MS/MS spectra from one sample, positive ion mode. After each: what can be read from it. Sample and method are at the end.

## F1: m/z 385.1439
strong (>30%): 198.1023 200.1181 [C12H14N3+] 204.0438 214.0972 [C12H12N3O+] 385.1446 [precursor]
medium (5-30%): 124.0868 [C6H10N3+] 232.9277 262.0639 [C12H12N3O2S+] 319.1673 [C18H19N6+ (loss of H2O2S)]
weak (<5%): 91.9301 122.0709 201.1218 223.0947
Assignment: C18H21N6O2S+; most likely C18H20N6O2S as [M+H]+. No structure assigned. Elutes at 4.2 min.
Structure candidates for C18H20N6O2S [M+H]+, most likely first: 0.23 Cc1cc(C)nc(Nc2ccc(S(=O)(=O)Nc3nc(C)cc(C)n3)cc2)n1 (in silico); 0.77 other

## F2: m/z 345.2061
strong (>30%): 345.2065 [precursor]
medium (5-30%): 121.0650 [C8H9O+] 173.0962 [C12H13O+] 241.1336 327.1967 [C21H27O3+ (loss of H2O)]
weak (<5%): 87.1145 93.0703 [C7H9+] 107.0856 [C8H11+] 119.0847 [C9H11+] 147.0800 [C10H11O+] 149.0957 [C10H13O+] 163.1109 [C11H15O+] 191.1054 283.2657
Assignment: Ion formula C21H29O4+; adduct and structure open. Elutes at 4.2 min.
Structure candidates for C21H28O4 [M+H]+, most likely first: 0.14 21-hydroxypregn-4-ene-3,11,20-trione, CC12CCC(=O)C=C1CCC1C2C(=O)CC2(C)C(C(=O)CO)CCC12; 0.10 CC12C=CC(=O)C=C1CCC1C2C(O)CC2(C)C(C(=O)CO)CCC12; 0.09 CC12CCC(O)=CC1=CCC1C2C(=O)CC2(C)C(C(=O)CO)CCC12; 0.07 CC12CCC(=O)CC1=CCC1C2C(=O)CC2(C)C(C(=O)CO)CCC12; 0.07 CC12CC(=O)CC=C1CCC1C2C(=O)CC2(C)C(C(=O)CO)CCC12; 0.53 other

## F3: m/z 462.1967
strong (>30%): 209.1172 [C12H17O3+] 251.1275 [C14H19O4+]
medium (5-30%): 210.1204 269.1379 [C14H21O5+]
weak (<5%): 252.1308
Assignment: C20H32NO11+; most likely C20H28O11 as [M+NH4]+. No structure assigned. Elutes at 4.5 min.

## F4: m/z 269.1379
strong (>30%): 209.1172 [C12H17O3+ (loss of C2H4O2)]
medium (5-30%): 149.0960 [C10H13O+] 210.1216 251.1281 [C14H19O4+ (loss of H2O)]
weak (<5%): 191.1067 [C12H15O2+ (loss of C2H6O3)] 207.1014 [C12H15O3+ (loss of C2H6O2)]
Assignment: Ion formula C14H21O5+; adduct and structure open. Elutes at 4.4 min.

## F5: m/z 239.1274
strong (>30%): 105.0334 [C7H5O+] 163.0753 [C10H11O2+ (loss of C3H8O2)]
medium (5-30%): 59.0496 [C3H7O+] 89.0597 [C4H9O2+] 133.0861 [C6H13O3+]
Assignment: C13H19O4+; most likely C13H18O4 as [M+H]+. No structure assigned. Elutes at 4.3 min.
Structure candidates for C13H18O4 [M+H]+, most likely first: 0.14 2-[2-(2-methoxyethoxy)ethoxy]-1-phenylethanone, COCCOCCOCC(=O)c1ccccc1; 0.09 1-(2-hydroxypropoxy)propan-2-yl benzoate, CC(O)COCC(C)OC(=O)c1ccccc1; 0.77 other

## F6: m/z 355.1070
strong (>30%): 259.1187 [C13H15N4O2+ (loss of CH4O3S)] 305.0696 [C13H13N4O3S+ (loss of CH6O2)]
medium (5-30%): 200.0820 [C11H10N3O+] 243.0873 [C12H11N4O2+] 244.0950 [C12H12N4O2+•] 257.1034 [C13H13N4O2+ (loss of CH6O3S)] 260.1222 306.0726 323.0803 [C13H15N4O4S+ (loss of CH4O)]
weak (<5%): 156.0114 168.0764 [C7H10N3O2+] 186.0658 229.0723 [C11H9N4O2+] 242.0938
Assignment: C14H19N4O5S+; most likely C14H18N4O5S as [M+H]+. No structure assigned. Elutes at 4.1 min.

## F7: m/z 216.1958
strong (>30%): 55.0548 [C4H7+] 69.0702 [C5H9+] 81.0702 [C6H9+] 83.0857 [C6H11+] 95.0855 [C7H11+] 97.0649 [C6H9O+] 97.1011 [C7H13+] 107.0856 [C8H11+] 121.1011 [C9H13+ (loss of C3H13NO2)] 157.0262 163.1481 [C12H19+ (loss of 2 H2O + NH3)] 181.1587 [C12H21O+ (loss of H2O + NH3)] 198.1857 [C12H24NO+ (loss of H2O)]
medium (5-30%): 57.0704 [C4H9+]
Assignment: Ion formula C12H26NO2+; adduct and structure open. Elutes at 4.0 min.
Structure candidates for C12H25NO2 [M+H]+, most likely first: 0.15 12-hydroxydodecanamide, NC(=O)CCCCCCCCCCCO; 0.07 3-hydroxydodecanamide, CCCCCCCCCC(O)CC(N)=O; 0.78 other

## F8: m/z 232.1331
strong (>30%): 139.0753 [C8H11O2+ (loss of C6H7N)]
medium (5-30%): 67.0545 [C5H7+] 93.0698 [C7H9+] 94.0651 [C6H8N+] 95.0855 [C7H11+] 111.0804 [C7H11O+]
weak (<5%): 140.0786
Assignment: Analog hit: Methfuroxam | Cc1oc(C)c(C(=O)Nc2ccccc2)c1C | [M+H]+ | delta +2.0157 | +H2. 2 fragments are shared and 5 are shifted. Likely C14H17NO2, observed as [M+H]+. Likely change: two more hydrogens (a reduced form). Treat the relationship as a lead only. Elutes at 4.2 min.

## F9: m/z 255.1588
strong (>30%): 135.0804 [C9H11O+] 181.0858 [C10H13O3+ (loss of C4H10O)] 232.9279 237.1483 [C14H21O3+ (loss of H2O)]
medium (5-30%): 84.9598 101.0232 [C4H5O3+] 158.9275 159.1167 [C12H15+ (loss of C2H8O4)] 176.9385 177.1271 [C12H17O+ (loss of C2H6O3)] 191.1429 [C13H19O+ (loss of CH2O2 + H2O)] 204.9332 219.1377 [C14H19O2+ (loss of 2 H2O)] 250.9386
Assignment: C14H23O4+; most likely C14H22O4 as [M+H]+. No structure assigned. Elutes at 4.4 min.

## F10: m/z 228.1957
strong (>30%): 67.0545 [C5H7+] 69.0701 [C5H9+] 76.0395 [C2H6NO2+] 81.0699 [C6H9+] 83.0856 [C6H11+] 95.0855 [C7H11+] 109.1012 [C8H13+] 135.1165 [C10H15+ (loss of C3H11NO2)] 175.1480 [C13H19+ (loss of 2 H2O + NH3)]
medium (5-30%): 93.0700 [C7H9+] 97.0648 [C6H9O+] 97.1011 [C7H13+] 133.1014 [C10H13+ (loss of C3H13NO2)] 193.1584 [C13H21O+ (loss of H2O + NH3)]
Assignment: Ion formula C13H26NO2+; adduct and structure open. Elutes at 4.6 min.

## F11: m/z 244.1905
strong (>30%): 180.1747 [C12H22N+ (loss of CH2O2 + H2O)] 226.1801 [C13H24NO2+ (loss of H2O)]
medium (5-30%): 81.0700 [C6H9+] 83.0856 [C6H11+] 95.0855 [C7H11+] 97.1013 [C7H13+] 107.0853 [C8H11+] 121.1010 [C9H13+] 163.1481 [C12H19+ (loss of CH7NO3)] 181.1586 [C12H21O+ (loss of CH5NO2)] 198.1849 [C12H24NO+ (loss of CH2O2)] 227.1840
weak (<5%): 173.1329 208.1697 [C13H22NO+ (loss of 2 H2O)]
Assignment: C13H26NO3+; most likely C13H25NO3 as [M+H]+. No structure assigned. Elutes at 4.3 min.
Structure candidates for C13H25NO3 [M+H]+, most likely first: 0.21 13-amino-13-oxotridecanoic acid, NC(=O)CCCCCCCCCCCC(=O)O (in silico); 0.79 other

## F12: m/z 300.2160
strong (>30%): 128.0705 [C6H10NO2+] 188.0916 [C8H14NO4+] 300.2161 [precursor]
medium (5-30%): 100.0756 [C5H10NO+] 142.0862 [C7H12NO2+] 254.2113 [C15H28NO2+ (loss of CH2O2)]
weak (<5%): 57.0703 71.0857 [C5H11+]
Assignment: C16H30NO4+; most likely C16H29NO4 as [M+H]+. No structure assigned. Elutes at 4.2 min.
Structure candidates for C16H29NO4 [M+H]+, most likely first: 0.22 4-(2-ethylhexoxy)-4-oxo-2-pyrrolidin-1-ylbutanoic acid, CCCCC(CC)COC(=O)CC(C(=O)O)N1CCCC1; 0.08 CCCCC(CC)COC(=O)CCN1CCCC1C(=O)O (in silico); 0.70 other

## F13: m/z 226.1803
strong (>30%): 81.0701 [C6H9+] 83.0857 [C6H11+] 90.9766 162.0073 163.1480 [C12H19+ (loss of CH5NO2)] 180.1747 [C12H22N+ (loss of CH2O2)] 226.1802 [precursor]
medium (5-30%): 69.0702 [C5H9+] 84.9598 93.0699 [C7H9+] 95.0854 [C7H11+] 97.1012 [C7H13+] 107.0855 [C8H11+] 121.1012 [C9H13+]
Assignment: Ion formula C13H24NO2+; adduct and structure open. May be an in-source fragment of F11. Elutes at 4.3 min.

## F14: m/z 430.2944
strong (>30%): 76.0394 [C2H6NO2+] 319.2419 [C24H31+] 337.2518 [C24H33O+ (loss of C2H7NO3)] 412.2843 [C26H38NO3+ (loss of H2O)] 430.2929 [precursor]
medium (5-30%): 147.1171 [C11H15+] 158.0815 [C7H12NO3+] 159.1166 [C12H15+] 199.1481 [C15H19+] 209.1324 [C16H17+] 213.1631 [C16H21+] 227.1428 [C16H19O+] 227.1797 [C17H23+] 413.2886
Assignment: Ion formula C26H40NO4+; adduct and structure open. Likely class: Steroids and steroid derivatives. Elutes at 4.5 min.

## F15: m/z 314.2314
strong (>30%): 85.0285 [C4H5O2+] 149.0598 [C9H9O2+]
medium (5-30%): 60.0813 [C3H10N+] 84.9597 105.0335 [C7H5O+] 153.1277 [C10H17O+] 227.1189 232.9275 240.0907 255.1134 255.1593 [C14H23O4+ (loss of C3H9N)] 269.1298 297.1244 314.2314 [precursor]
Assignment: Fragments are those of a acylcarnitine. Mass fits CAR 10:1, C17H31NO4, as [M+H]+. Elutes at 4.3 min.

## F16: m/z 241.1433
strong (>30%): 125.0598 [C7H9O2+] 163.1117 [C11H15O+ (loss of C2H6O3)] 167.0700 [C9H11O3+ (loss of C4H10O)] 195.1386 [C12H19O2+ (loss of CH2O2)] 205.1223 [C13H17O2+ (loss of 2 H2O)] 223.1329 [C13H19O3+ (loss of H2O)]
medium (5-30%): 69.0703 [C5H9+] 93.0699 [C7H9+] 97.0649 [C6H9O+] 121.0648 [C8H9O+] 123.1165 [C9H15+] 145.1009 [C11H13+ (loss of C2H8O4)] 177.1275 [C12H17O+ (loss of CH2O2 + H2O)] 241.1416 [precursor]
Assignment: C13H21O4+; most likely C13H20O4 as [M+H]+. No structure assigned. Elutes at 4.1 min.

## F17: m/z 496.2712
strong (>30%): 126.0220 [C2H8NO3S+] 335.2367 [C24H31O+]
medium (5-30%): 62.9548 183.1170 [C14H15+] 197.1325 [C15H17+] 208.0650 230.1825 351.2183 353.2465 [C24H33O2+] 363.2533 [C22H35O4+] 371.2540 460.2494 478.2624 [C26H40NO5S+ (loss of H2O)] 479.2628
Assignment: Ion formula C26H42NO6S+; adduct and structure open. Likely class: Steroids and steroid derivatives. Elutes at 4.0 min.

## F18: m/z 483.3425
strong (>30%): 337.2521 [C24H33O+] 412.2847 [C26H38NO3+ (loss of H9NO3)] 430.2951 [C26H40NO4+ (loss of 2 H2O + NH3)]
medium (5-30%): 76.0395 [C2H6NO2+] 158.0811 [C7H12NO3+ (piece *C(C)CCC(=O)NCC(=O)O)] 199.1484 [C15H19+] 209.1325 [C16H17+] 213.1634 [C16H21+] 227.1434 [C16H19O+] 319.2418 [C24H31+] 413.2879 431.2984 448.3051 466.3167
Assignment: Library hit: glycocholic acid; C26H43NO6; [M+NH4]+; CC(CCC(=O)NCC(=O)O)C1CCC2C3C(O)CC4CC(O)CCC4(C)C3CC(O)C12C. Elutes at 4.5 min.

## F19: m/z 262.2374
strong (>30%): 214.2165 [C13H28NO+ (loss of CH4O2)] 262.2374 [precursor]
medium (5-30%): 74.0603 [C3H8NO+] 90.9766 122.0814 [C4H12NO3+]
weak (<5%): 56.0500 [C3H6N+] 57.0704 [C4H9+] 58.0655 [C3H8N+] 88.0757 [C4H10NO+] 118.0862 [C5H12NO2+] 215.2204 244.2281
Assignment: Ion formula C14H32NO3+; adduct and structure open. Elutes at 4.4 min.
Structure candidates for C14H32NO3 [M]+, most likely first: 0.15 CCCCCCCCCC[N+](O)(CCO)CCO (in silico); 0.85 other

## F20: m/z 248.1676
strong (>30%): 135.1168 [C10H15+] 153.1273 [C10H17O+ (loss of C2H9NOS)] 231.1413 [C12H23O2S+ (loss of NH3)]
medium (5-30%): 61.0110 [C2H5S+] 69.0702 [C5H9+] 81.0702 [C6H9+] 83.0858 [C6H11+] 93.0698 [C7H9+] 95.0855 [C7H11+] 97.0647 [C6H9O+] 107.0855 [C8H11+] 109.1013 [C8H13+] 111.1168 [C8H15+] 171.1379 [C10H19O2+ (loss of C2H7NS)]
Assignment: Ion formula C12H26NO2S+; adduct and structure open. Elutes at 4.1 min.

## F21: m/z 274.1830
strong (>30%): 69.0701 [C5H9+] 81.0699 [C6H9+] 95.0854 [C7H11+] 127.0210 [C6H7OS+] 137.1324 [C10H17+] 145.0317 [C6H9O2S+] 161.1324 [C12H17+] 169.1044 [C10H17S+] 211.1151 [C12H19OS+ (loss of C2H9NO)] 229.1255 [C12H21O2S+ (loss of C2H7N)] 257.1565 [C14H25O2S+ (loss of NH3)]
medium (5-30%): 61.0110 [C2H5S+] 119.0855 [C9H11+] 183.1202 [C11H19S+ (loss of C3H9NO2)]
Assignment: Ion formula C14H28NO2S+; adduct and structure open. Elutes at 4.5 min.

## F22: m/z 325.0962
strong (>30%): 108.0443 [C6H6NO+] 142.0611 [C5H8N3O2+] 156.0114 [C6H6NO2S+] 325.0964 [precursor]
medium (5-30%): 92.0495 [C6H6N+] 170.0925 [C7H12N3O2+] 297.0650 [C11H13N4O4S+ (loss of C2H4)] 297.0985
weak (<5%): 110.0600 157.0148 231.0876 [C11H11N4O2+ (loss of C2H6O2S)] 255.0529
Assignment: C13H17N4O4S+; most likely C13H16N4O4S as [M+H]+. No structure assigned. Likely class: Benzene and substituted derivatives. Elutes at 4.1 min.
Structure candidates for C13H16N4O4S [M+H]+, most likely first: 0.09 CCOc1nc(NS(=O)(=O)c2ccc(N)cc2)cc(OC)n1 (in silico); 0.05 CCOc1cc(NS(=O)(=O)c2ccc(N)cc2)nc(OC)n1 (in silico); 0.03 CCOc1cc(OC)nc(NS(=O)(=O)c2ccc(N)cc2)n1 (in silico); 0.83 other

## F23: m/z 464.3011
strong (>30%): 317.2257 [C24H29+] 335.2367 [C24H31O+] 353.2474 [C24H33O2+] 428.2798 [C26H38NO4+ (loss of 2 H2O)]
medium (5-30%): 76.0396 [C2H6NO2+] 199.1484 [C15H19+] 209.1322 [C16H17+] 227.1432 [C16H19O+] 235.1481 [C18H19+] 253.1582 [C18H21O+] 307.2417 [C23H31+] 336.2406 410.2688 [C26H36NO3+ (loss of 3 H2O)] 446.2894 [C26H40NO5+ (loss of H2O)]
Assignment: Level 3: related to the [M+H]+ ion of glycocholic acid, CC(CCC(=O)NCC(=O)O)C1CCC2C3C(O)CC4CC(O)CCC4(C)C3CC(O)C12C, with -H2 (-2.0157 Da). (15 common, 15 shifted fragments) So [M+H]+ of C26H41NO6. Treat the relationship as a lead only. Elutes at 4.2 min.

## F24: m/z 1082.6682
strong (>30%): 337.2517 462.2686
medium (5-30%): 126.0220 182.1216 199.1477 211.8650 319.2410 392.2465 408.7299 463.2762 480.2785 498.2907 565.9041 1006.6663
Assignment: Unassigned. Elutes at 4.2 min.

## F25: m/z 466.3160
strong (>30%): 319.2416 [C24H31+] 337.2520 [C24H33O+] 412.2844 [C26H38NO3+ (loss of 3 H2O)]
medium (5-30%): 76.0395 [C2H6NO2+] 158.0811 [C7H12NO3+ (piece *C(C)CCC(=O)NCC(=O)O)] 159.1167 [C12H15+] 199.1479 [C15H19+] 209.1324 [C16H17+] 213.1635 [C16H21+] 227.1432 [C16H19O+] 227.1785 [C17H23+] 338.2556 413.2878 430.2949 [C26H40NO4+ (loss of 2 H2O)]
Assignment: Neutral formula C26H43NO6 ([M+H]+); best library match glycocholic acid, SMILES CC(CCC(=O)NCC(=O)O)C1CCC2C3C(O)CC4CC(O)CCC4(C)C3CC(O)C12C. Elutes at 4.5 min.

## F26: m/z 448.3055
strong (>30%): 76.0395 [C2H6NO2+] 158.0812 [C7H12NO3+ (piece *C(C)CCC(=O)NCC(=O)O)] 209.1324 [C16H17+] 319.2416 [C24H31+] 337.2521 [C24H33O+] 412.2845 [C26H38NO3+ (loss of 2 H2O)]
medium (5-30%): 159.1168 [C12H15+] 199.1479 [C15H19+] 213.1635 [C16H21+] 227.1434 [C16H19O+] 227.1786 [C17H23+] 338.2549 413.2888 430.2957 [C26H40NO4+ (loss of H2O)]
Assignment: glycocholic acid, C26H43NO6, [M+H-H2O]+, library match (level 2). SMILES CC(CCC(=O)NCC(=O)O)C1CCC2C3C(O)CC4CC(O)CCC4(C)C3CC(O)C12C. Elutes at 4.5 min.

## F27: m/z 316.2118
strong (>30%): 144.0656 [C6H10NO3+] 204.0870 [C8H14NO5+] 316.2123 [precursor]
medium (5-30%): 149.0600 [C9H9O2+] 158.0813 [C7H12NO3+] 232.9280 250.9391 299.1395
weak (<5%): 84.9596 98.9032 116.0704 [C5H10NO2+] 120.0210 132.9857 272.1867
Assignment: C16H30NO5+; most likely C16H29NO5 as [M+H]+. No structure assigned. Elutes at 4.0 min.

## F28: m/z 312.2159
strong (>30%): 85.0285 [C4H5O2+] 312.2163 [precursor]
medium (5-30%): 60.0812 [C3H10N+] 67.0546 [C5H7+] 109.1012 [C8H13+] 133.1010 [C10H13+] 151.1120 [C10H15O+] 248.9000 266.9114 288.9277
weak (<5%): 84.9597 144.1021 [C7H14NO2+] 192.9111 253.1430
Assignment: Fragments are those of a acylcarnitine. Mass fits CAR 10:2, C17H29NO4, as [M+H]+. Elutes at 4.0 min.

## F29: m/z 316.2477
strong (>30%): 85.0285 [C4H5O2+] 316.2478 [precursor]
medium (5-30%): 60.0812 [C3H10N+] 257.1744 [C14H25O4+ (loss of C3H9N)]
weak (<5%): 155.1429 [C10H19O+]
Assignment: CAR 10:0, C17H33NO4, [M+H]+ (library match). Elutes at 4.7 min.

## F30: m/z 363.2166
strong (>30%): 121.0647 [C8H9O+] 123.0804 [C8H11O+] 281.1891 [C20H25O+ (loss of CH6O4)] 309.1844 [C21H25O2+ (loss of 3 H2O)] 345.2061 [C21H29O4+ (loss of H2O)] 363.2168 [precursor]
medium (5-30%): 97.0648 [C6H9O+] 107.0856 [C8H11+] 135.0807 [C9H11O+] 151.0754 [C9H11O2+] 159.1168 [C12H15+] 175.1116 [C12H15O+] 299.1995 [C20H27O2+ (loss of CH2O2 + H2O)] 327.1949 [C21H27O3+ (loss of 2 H2O)]
Assignment: C21H31O5+; most likely C21H30O5 as [M+H]+. No structure assigned. Likely class: Steroids and steroid derivatives. Elutes at 4.1 min.
Structure candidates for C21H30O5 [M+H]+, most likely first: 0.13 Hydrocortisone, CC12CCC(=O)C=C1CCC1C2C(O)CC2(C)C1CCC2(O)C(=O)CO; 0.07 6-Hydroxycorticosterone, CC12CCC(=O)C=C1C(O)CC1C2C(O)CC2(C)C(C(=O)CO)CCC12; 0.06 CC12CCC(=O)C=C1CCC1C2C(O)CC2(C=O)C(C(O)CO)CCC12; 0.05 CC12CCC(=O)C=C1CCC1C2C(O)CC2(C)C(C(=O)C(O)O)CCC12; 0.69 other

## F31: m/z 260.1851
strong (>30%): 88.0394 [C3H6NO2+] 148.0603 [C5H10NO4+] 190.9532 237.9088
medium (5-30%): 57.0704 [C4H9+] 60.0447 [C2H6NO+] 62.9821 71.0858 [C5H11+] 102.0549 [C4H8NO2+] 130.0498 [C5H8NO3+] 172.9429 195.9583 213.9700 236.9465
Assignment: Ion formula C13H26NO4+; adduct and structure open. Elutes at 4.1 min.

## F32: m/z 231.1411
strong (>30%): 61.0111 [C2H5S+] 69.0701 [C5H9+] 93.0699 [C7H9+] 97.0647 [C6H9O+] 107.0855 [C8H11+] 135.1167 [C10H15+ (loss of C2H8O2S)] 153.1273 [C10H17O+ (loss of C2H6OS)]
medium (5-30%): 73.0287 [C3H5O2+] 81.0699 [C6H9+] 83.0858 [C6H11+] 95.0855 [C7H11+] 109.1007 [C8H13+] 111.0802 [C7H11O+] 111.1169 [C8H15+]
Assignment: Ion formula C12H23O2S+; adduct and structure open. Elutes at 4.1 min.

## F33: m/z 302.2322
strong (>30%): 130.0863 [C6H12NO2+] 144.1019 [C7H14NO2+] 190.1073 [C8H16NO4+] 302.2326 [precursor]
medium (5-30%): 71.0858 [C5H11+] 84.0808 [C5H10N+] 126.0911 [C7H12NO+] 256.2263 [C15H30NO2+ (loss of CH2O2)]
weak (<5%): 57.0702 [C4H9+] 102.0911 120.9854 173.0708
Assignment: C16H32NO4+; most likely C16H31NO4 as [M+H]+. No structure assigned. Elutes at 4.4 min.
